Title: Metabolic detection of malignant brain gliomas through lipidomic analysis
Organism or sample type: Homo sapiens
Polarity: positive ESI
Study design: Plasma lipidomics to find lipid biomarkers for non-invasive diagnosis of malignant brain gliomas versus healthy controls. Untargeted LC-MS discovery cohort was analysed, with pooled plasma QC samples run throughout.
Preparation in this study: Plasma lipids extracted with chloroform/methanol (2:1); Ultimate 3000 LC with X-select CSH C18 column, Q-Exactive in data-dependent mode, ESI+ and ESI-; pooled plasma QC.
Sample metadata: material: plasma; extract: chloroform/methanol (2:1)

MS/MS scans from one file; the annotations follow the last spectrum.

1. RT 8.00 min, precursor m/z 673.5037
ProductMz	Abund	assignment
67.0550	4.4	C5H7+
69.0707	4.5	C5H9+
71.0863	5.8	C5H11+
81.0705	12.6	C6H9+
93.0706	5.4	C7H9+
95.0862	7.3	C7H11+
99.0811	6.1	C6H11O+
107.0861	4.6	C8H11+
109.0654	23.5	C7H9O+
109.1020	4.2	C8H13+
165.1275	41.8	C11H17O+
235.1693	11.6	C15H23O2+
291.2321	100.0	C19H31O2+
292.2355	9.2
309.2432	4.4	C19H33O3+
347.2601	5.7	C22H35O3+
365.2693	23.6	C22H37O4+
655.4948	5.6	C41H67O6+ loss of H2O
673.5036	36.0	C41H69O7+ precursor
2. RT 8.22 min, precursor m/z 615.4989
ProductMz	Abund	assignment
67.0550	29.1	C5H7+
69.0707	13.9	C5H9+
78.0112	8.6
79.0549	17.7	C6H7+
81.0706	35.3	C6H9+
83.0862	15.1	C6H11+
88.1126	16.8
93.0705	21.8	C7H9+
95.0863	34.4	C7H11+
107.0858	18.8	C8H11+
109.1016	26.8	C8H13+
119.0863	12.1	C9H11+
121.1017	13.0	C9H13+
131.0858	8.8	C10H11+
135.1172	11.2	C10H15+
147.1174	10.1	C11H15+
149.1327	11.6	C11H17+
173.1326	5.8	C13H17+
337.2747	12.2	C21H37O3+
597.4884	11.1	C39H65O4+ loss of H2O
598.3725	14.5
615.4985	100.0	C39H67O5+ precursor
3. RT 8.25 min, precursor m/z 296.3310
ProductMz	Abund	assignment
55.0552	4.7	C4H7+
57.0708	5.4	C4H9+
67.0550	0.6	C5H7+
69.0707	11.1	C5H9+
71.0863	6.0	C5H11+
83.0863	8.5	C6H11+
85.1017	2.8	C6H13+
91.9363	1.4
95.0865	0.6	C7H11+
97.1017	7.3	C7H13+
103.0761	1.3
111.1171	2.4	C8H15+
203.9581	0.6
296.3314	100.0	C20H42N+ precursor

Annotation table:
1 (673.5037): Ion formula C41H69O7+; adduct and structure open.
2 (615.4989): Ion C39H67O5+, likely [M+H]+ of C39H66O5; structure open. Class: Glycerolipids.
3 (296.3310): Ion formula C20H42N+; adduct and structure open.
